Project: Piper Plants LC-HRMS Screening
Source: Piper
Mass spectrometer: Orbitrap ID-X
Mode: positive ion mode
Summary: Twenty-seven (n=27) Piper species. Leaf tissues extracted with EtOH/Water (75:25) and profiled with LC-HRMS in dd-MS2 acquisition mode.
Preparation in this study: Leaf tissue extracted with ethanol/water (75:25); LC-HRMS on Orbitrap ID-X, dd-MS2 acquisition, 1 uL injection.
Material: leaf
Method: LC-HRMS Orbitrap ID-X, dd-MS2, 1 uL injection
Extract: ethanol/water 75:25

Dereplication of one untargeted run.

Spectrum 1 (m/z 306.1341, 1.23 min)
strong (>30%): 98.060 [C5H8NO+] 220.037 [C11H8O5+•] 235.060 [C12H11O5+ (C4H9N lost)]
medium (5-30%): 70.065 [C4H8N+] 72.081 [C4H10N+] 131.951 192.041 244.923
weak (<5%): 84.995 177.055 [C10H9O3+] 205.050
Interpretation: Ion formula C16H20NO5+; adduct and structure open. (p = 1.00)

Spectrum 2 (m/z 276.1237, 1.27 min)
strong (>30%): 98.060 [C5H8NO+] 190.026 [C10H6O4+•] 205.050 [C11H9O4+ (C4H9N lost)]
medium (5-30%): 70.065 [C4H8N+] 147.044 [C9H7O2+] 162.031 175.039 [C10H7O3+] 180.889 208.884
weak (<5%): 119.049
Interpretation: C15H18NO4+; most likely C15H17NO4 as [M+H]+. No structure assigned. (p = 0.99).
Candidates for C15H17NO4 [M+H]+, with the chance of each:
- COc1cc2c(cc1C=CC(=O)N1CCCC1)OCO2 49%
- COc1cc(C=CC(=O)N2CCCC2)cc2c1OCO2 5%
- other 46%

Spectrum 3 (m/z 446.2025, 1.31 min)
strong (>30%): 121.066 [C8H9O+]
medium (5-30%): 71.049 [C4H7O+] 83.049 [C5H7O+] 85.029 [C4H5O2+]
weak (<5%): 69.034 97.029 129.055 138.092
Interpretation: Ion formula C20H32NO10+; adduct and structure open. Class: Benzene and substituted derivatives. (p = 1.00)

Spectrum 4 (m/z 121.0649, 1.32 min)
strong (>30%): 91.054 [C7H7+ (CH2O lost)] 95.049 [C6H7O+ (C2H2 lost)] 103.054 [C8H7+ (H2O lost)]
medium (5-30%): 53.038 [C4H5+ (C4H4O lost)] 65.038 [C5H5+ (C3H4O lost)] 77.038 [C6H5+ (C2H4O lost)] 93.070 [C7H9+ (CO lost)] 121.065 [precursor]
weak (<5%): 51.023 [C4H3+ (C4H6O lost)] 105.045
Interpretation: Ion formula C8H9O+; adduct and structure open. (p = 1.00)

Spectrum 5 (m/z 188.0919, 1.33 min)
strong (>30%): 84.044 [C4H6NO+] 96.081 [C6H10N+ (C2H4O4 lost)]
medium (5-30%): 55.934 56.049 [C3H6N+] 68.049 [C4H6N+] 69.070 [C5H9+] 124.076 [C7H10NO+ (CH2O2 + H2O lost)] 142.086 [C7H12NO2+ (CH2O2 lost)]
weak (<5%): 55.054 [C4H7+] 56.935 58.065 72.937 90.948 170.081
Interpretation: C8H14NO4+; most likely C8H13NO4 as [M+H]+. No structure assigned. (p = 0.73).
Candidates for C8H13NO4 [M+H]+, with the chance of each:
- 1-(2-hydroxypropyl)-5-oxopyrrolidine-2-carboxylic acid, CC(O)CN1C(=O)CCC1C(=O)O 30%
- 2-(cyclopropylamino)pentanedioic acid, O=C(O)CCC(NC1CC1)C(=O)O 15%
- 2-(prop-2-enylamino)pentanedioic acid, C=CCNC(CCC(=O)O)C(=O)O 12%
- other 43%

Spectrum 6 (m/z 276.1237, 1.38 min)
strong (>30%): 98.060 [C5H8NO+] 190.026 [C10H6O4+•] 205.050 [C11H9O4+ (C4H9N lost)]
medium (5-30%): 70.065 [C4H8N+] 147.044 [C9H7O2+] 162.031 175.039 [C10H7O3+] 180.888 226.894
weak (<5%): 119.049 208.883
Interpretation: C15H18NO4+; most likely C15H17NO4 as [M+H]+. No structure assigned. (p = 0.99).
Candidates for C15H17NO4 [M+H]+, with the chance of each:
- COc1cc2c(cc1C=CC(=O)N1CCCC1)OCO2 49%
- COc1cc(C=CC(=O)N2CCCC2)cc2c1OCO2 5%
- other 46%

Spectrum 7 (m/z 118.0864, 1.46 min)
strong (>30%): 58.065 [C3H8N+ (C2H4O2 lost)] 59.073 118.086 [precursor]
medium (5-30%): 76.933
weak (<5%): 59.930 94.943
Interpretation: Ion formula C5H12NO2+; adduct and structure open. (p = 1.00)

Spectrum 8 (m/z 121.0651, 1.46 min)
strong (>30%): 91.054 [C7H7+ (CH2O lost)] 95.049 [C6H7O+ (C2H2 lost)] 103.054 [C8H7+ (H2O lost)]
medium (5-30%): 51.023 [C4H3+ (C4H6O lost)] 53.038 [C4H5+ (C4H4O lost)] 65.038 [C5H5+ (C3H4O lost)] 77.038 [C6H5+ (C2H4O lost)] 93.070 [C7H9+ (CO lost)] 121.065 [precursor]
weak (<5%): 55.018 62.928 78.046 105.045
Interpretation: Ion formula C8H9O+; adduct and structure open. (p = 1.00)

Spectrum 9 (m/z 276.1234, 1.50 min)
strong (>30%): 98.060 [C5H8NO+] 190.026 [C10H6O4+•] 205.050 [C11H9O4+ (C4H9N lost)]
medium (5-30%): 70.065 [C4H8N+] 147.044 [C9H7O2+] 162.031 175.039 [C10H7O3+] 180.889 208.883
weak (<5%): 119.049
Interpretation: C15H18NO4+; most likely C15H17NO4 as [M+H]+. No structure assigned. (p = 0.99).
Candidates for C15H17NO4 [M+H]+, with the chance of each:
- COc1cc2c(cc1C=CC(=O)N1CCCC1)OCO2 49%
- COc1cc(C=CC(=O)N2CCCC2)cc2c1OCO2 5%
- other 46%

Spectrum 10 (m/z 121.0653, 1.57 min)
strong (>30%): 91.054 [C7H7+ (CH2O lost)] 95.049 [C6H7O+ (C2H2 lost)] 103.054 [C8H7+ (H2O lost)]
medium (5-30%): 53.038 [C4H5+ (C4H4O lost)] 77.038 [C6H5+ (C2H4O lost)] 93.070 [C7H9+ (CO lost)] 121.065 [precursor]
weak (<5%): 51.023 [C4H3+ (C4H6O lost)] 61.928 65.038 [C5H5+ (C3H4O lost)] 79.054 105.044
Interpretation: Ion formula C8H9O+; adduct and structure open. (p = 1.00)

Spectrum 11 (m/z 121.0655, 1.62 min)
strong (>30%): 91.054 [C7H7+ (CH2O lost)] 95.049 [C6H7O+ (C2H2 lost)] 103.054 [C8H7+ (H2O lost)]
medium (5-30%): 51.023 [C4H3+ (C4H6O lost)] 61.928 65.038 [C5H5+ (C3H4O lost)] 77.038 [C6H5+ (C2H4O lost)] 78.046 79.054 [C6H7+ (C2H2O lost)] 93.070 [C7H9+ (CO lost)] 121.065 [precursor]
Interpretation: Ion formula C8H9O+; adduct and structure open. (p = 1.00)

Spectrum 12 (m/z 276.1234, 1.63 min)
strong (>30%): 98.060 [C5H8NO+] 190.026 [C10H6O4+•] 205.050 [C11H9O4+ (C4H9N lost)]
medium (5-30%): 70.065 [C4H8N+] 147.044 [C9H7O2+] 162.031 175.039 [C10H7O3+] 180.888 208.883
weak (<5%): 119.049
Interpretation: C15H18NO4+; most likely C15H17NO4 as [M+H]+. No structure assigned. (p = 0.99).
Candidates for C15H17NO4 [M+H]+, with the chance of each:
- COc1cc2c(cc1C=CC(=O)N1CCCC1)OCO2 49%
- COc1cc(C=CC(=O)N2CCCC2)cc2c1OCO2 5%
- other 46%

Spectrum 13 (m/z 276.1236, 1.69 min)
strong (>30%): 98.060 [C5H8NO+] 190.026 [C10H6O4+•] 205.050 [C11H9O4+ (C4H9N lost)]
medium (5-30%): 70.065 [C4H8N+] 147.044 [C9H7O2+] 162.031 175.039 [C10H7O3+] 180.888 208.884
weak (<5%): 119.049 [C8H7O+]
Interpretation: C15H18NO4+; most likely C15H17NO4 as [M+H]+. No structure assigned. (p = 0.99).
Candidates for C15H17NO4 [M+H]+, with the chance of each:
- COc1cc2c(cc1C=CC(=O)N1CCCC1)OCO2 49%
- COc1cc(C=CC(=O)N2CCCC2)cc2c1OCO2 5%
- other 46%

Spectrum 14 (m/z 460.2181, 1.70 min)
strong (>30%): 121.065 [C8H9O+] 152.107 [C9H14NO+]
medium (5-30%): 71.049 [C4H7O+] 83.049 [C5H7O+] 85.028 [C4H5O2+] 97.028 [C5H5O2+] 127.039 [C6H7O3+] 298.166
weak (<5%): 69.033 [C4H5O+] 111.044 [C6H7O2+] 129.055
Interpretation: Ion formula C21H34NO10+; adduct and structure open. (p = 1.00)

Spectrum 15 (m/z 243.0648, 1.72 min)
strong (>30%): 126.010 [C6H5ClN+]
medium (5-30%): 55.934 72.055 72.937 90.948 100.050 [C3H6N3O+] 168.032 [C7H7ClN3+ (C2H5NO2 lost)]
weak (<5%): 71.929 73.945 107.950 149.961 177.890
Interpretation: C9H12ClN4O2+; most likely C9H11ClN4O2 as [M+H]+. No structure assigned. (p = 0.97)

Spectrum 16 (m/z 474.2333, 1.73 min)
strong (>30%): 121.065 [C8H9O+] 166.123 [C10H16NO+]
medium (5-30%): 83.049 [C5H7O+] 85.028 [C4H5O2+] 127.039 [C6H7O3+] 474.233 [precursor]
weak (<5%): 69.033 97.028 [C5H5O2+] 111.044 129.055 312.181
Interpretation: Ion formula C22H36NO10+; adduct and structure open. (p = 0.96)

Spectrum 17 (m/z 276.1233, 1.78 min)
strong (>30%): 98.060 [C5H8NO+] 190.026 [C10H6O4+•] 205.049 [C11H9O4+ (C4H9N lost)]
medium (5-30%): 70.065 [C4H8N+] 147.044 [C9H7O2+] 162.031 175.039 [C10H7O3+] 180.888 208.883
weak (<5%): 119.049 [C8H7O+]
Interpretation: C15H18NO4+; most likely C15H17NO4 as [M+H]+. No structure assigned. (p = 0.99).
Candidates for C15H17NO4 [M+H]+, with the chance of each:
- COc1cc2c(cc1C=CC(=O)N1CCCC1)OCO2 49%
- COc1cc(C=CC(=O)N2CCCC2)cc2c1OCO2 5%
- other 46%

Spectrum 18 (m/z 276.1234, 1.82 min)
strong (>30%): 98.060 [C5H8NO+] 190.026 [C10H6O4+•] 205.050 [C11H9O4+ (C4H9N lost)]
medium (5-30%): 70.065 [C4H8N+] 147.044 [C9H7O2+] 162.031 175.039 [C10H7O3+] 180.888 226.894
weak (<5%): 119.049 [C8H7O+] 208.883
Interpretation: C15H18NO4+; most likely C15H17NO4 as [M+H]+. No structure assigned. (p = 0.99).
Candidates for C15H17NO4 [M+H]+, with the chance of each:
- COc1cc2c(cc1C=CC(=O)N1CCCC1)OCO2 49%
- COc1cc(C=CC(=O)N2CCCC2)cc2c1OCO2 5%
- other 46%

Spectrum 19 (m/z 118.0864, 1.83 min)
strong (>30%): 58.065 [C3H8N+ (C2H4O2 lost)] 59.073 118.086 [precursor]
medium (5-30%): 76.933
weak (<5%): 59.930 94.943
Interpretation: Ion formula C5H12NO2+; adduct and structure open. (p = 1.00)

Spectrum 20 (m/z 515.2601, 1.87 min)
strong (>30%): 121.065 [C8H9O+]
medium (5-30%): 83.049 [C5H7O+] 85.028 [C4H5O2+] 166.123 [C10H16NO+] 312.180 [C16H26NO5+]
weak (<5%): 83.055 97.028 111.044 127.038 129.055
Interpretation: Ion formula C24H39N2O10+; adduct and structure open. Another ion of the same compound would help confirm this. (p = 0.91)

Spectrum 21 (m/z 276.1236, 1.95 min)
strong (>30%): 98.060 [C5H8NO+] 190.026 [C10H6O4+•] 205.050 [C11H9O4+ (C4H9N lost)]
medium (5-30%): 70.065 [C4H8N+] 147.044 [C9H7O2+] 162.031 175.039 [C10H7O3+] 180.888 208.883
weak (<5%): 119.049
Interpretation: C15H18NO4+; most likely C15H17NO4 as [M+H]+. No structure assigned. (p = 0.99).
Candidates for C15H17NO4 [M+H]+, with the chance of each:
- COc1cc2c(cc1C=CC(=O)N1CCCC1)OCO2 49%
- COc1cc(C=CC(=O)N2CCCC2)cc2c1OCO2 5%
- other 46%

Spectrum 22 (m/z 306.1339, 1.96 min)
strong (>30%): 98.060 [C5H8NO+] 220.037 [C11H8O5+•] 235.061 [C12H11O5+ (C4H9N lost)]
medium (5-30%): 70.065 [C4H8N+] 72.081 [C4H10N+] 192.042 [C10H8O4+•]
weak (<5%): 177.054
Interpretation: Ion formula C16H20NO5+; adduct and structure open. (p = 1.00)

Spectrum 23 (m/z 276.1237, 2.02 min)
strong (>30%): 190.026 [C10H6O4+•] 205.050 [C11H9O4+ (C4H9N lost)]
medium (5-30%): 70.065 [C4H8N+] 98.060 [C5H8NO+] 147.044 [C9H7O2+] 162.031 175.039 [C10H7O3+] 180.889 208.883
weak (<5%): 119.049 [C8H7O+]
Interpretation: C15H18NO4+; most likely C15H17NO4 as [M+H]+. No structure assigned. (p = 0.99).
Candidates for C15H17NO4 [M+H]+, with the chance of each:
- COc1cc2c(cc1C=CC(=O)N1CCCC1)OCO2 49%
- COc1cc(C=CC(=O)N2CCCC2)cc2c1OCO2 5%
- other 46%

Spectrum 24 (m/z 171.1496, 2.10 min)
strong (>30%): 53.939 55.055 [C4H7+] 72.045 [C3H6NO+ (C6H13N lost)]
medium (5-30%): 70.942 78.997 83.086 [C6H11+ (C3H8N2O lost)] 88.953 89.071 [C3H9N2O+ (C6H10 lost)] 94.966 97.008 100.113 [C6H14N+ (C3H5NO lost)] 126.955
weak (<5%): 57.070 [C4H9+] 72.081 79.054 82.934 103.940 113.108 [C6H13N2+ (C3H6O lost)]
Interpretation: C9H19N2O+; most likely C9H18N2O as [M+H]+. No structure assigned. (p = 0.96).
Candidates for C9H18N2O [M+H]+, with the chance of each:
- 3-Cyclohexyl-1,1-dimethylurea, CN(C)C(=O)NC1CCCCC1 34%
- other 66%

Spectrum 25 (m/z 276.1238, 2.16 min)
strong (>30%): 98.060 [C5H8NO+] 190.026 [C10H6O4+•] 205.050 [C11H9O4+ (C4H9N lost)]
medium (5-30%): 70.065 [C4H8N+] 147.044 [C9H7O2+] 162.031 175.039 [C10H7O3+] 180.888 208.883
weak (<5%): 119.049
Interpretation: C15H18NO4+; most likely C15H17NO4 as [M+H]+. No structure assigned. (p = 0.99).
Candidates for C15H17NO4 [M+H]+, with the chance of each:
- COc1cc2c(cc1C=CC(=O)N1CCCC1)OCO2 49%
- COc1cc(C=CC(=O)N2CCCC2)cc2c1OCO2 5%
- other 46%

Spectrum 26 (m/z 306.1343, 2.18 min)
strong (>30%): 98.060 [C5H8NO+] 220.037 [C11H8O5+•] 235.061 [C12H11O5+ (C4H9N lost)]
medium (5-30%): 70.065 [C4H8N+] 72.081 [C4H10N+] 192.042
weak (<5%): 271.888
Interpretation: Ion formula C16H20NO5+; adduct and structure open. (p = 1.00)

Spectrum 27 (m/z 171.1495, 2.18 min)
strong (>30%): 53.939 55.054 [C4H7+] 72.044 [C3H6NO+ (C6H13N lost)]
medium (5-30%): 65.038 [C5H5+] 70.942 78.997 82.933 83.085 [C6H11+ (C3H8N2O lost)] 88.952 89.071 [C3H9N2O+ (C6H10 lost)] 94.965 97.008 100.112 [C6H14N+ (C3H5NO lost)] 111.044 118.954
weak (<5%): 83.049 [C5H7O+ (C4H12N2 lost)] 114.971 126.955
Interpretation: C9H19N2O+; most likely C9H18N2O as [M+H]+. No structure assigned. (p = 0.94).
Candidates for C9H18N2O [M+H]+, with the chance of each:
- 3-Cyclohexyl-1,1-dimethylurea, CN(C)C(=O)NC1CCCCC1 45%
- other 55%

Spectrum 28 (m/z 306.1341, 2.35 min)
strong (>30%): 220.037 [C11H8O5+•] 235.061 [C12H11O5+ (C4H9N lost)]
medium (5-30%): 70.065 [C4H8N+] 72.081 [C4H10N+] 98.060 [C5H8NO+] 192.042 [C10H8O4+•]
weak (<5%): 140.124 177.055 205.050 277.771
Interpretation: Ion formula C16H20NO5+; adduct and structure open. (p = 1.00)

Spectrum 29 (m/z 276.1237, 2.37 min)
strong (>30%): 190.026 [C10H6O4+•] 205.050 [C11H9O4+ (C4H9N lost)]
medium (5-30%): 70.065 [C4H8N+] 98.060 [C5H8NO+] 147.044 [C9H7O2+] 162.031 175.039 [C10H7O3+] 180.888 208.884
weak (<5%): 119.049
Interpretation: C15H18NO4+; most likely C15H17NO4 as [M+H]+. No structure assigned. (p = 0.99).
Candidates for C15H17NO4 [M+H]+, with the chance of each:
- COc1cc2c(cc1C=CC(=O)N1CCCC1)OCO2 49%
- COc1cc(C=CC(=O)N2CCCC2)cc2c1OCO2 5%
- other 46%
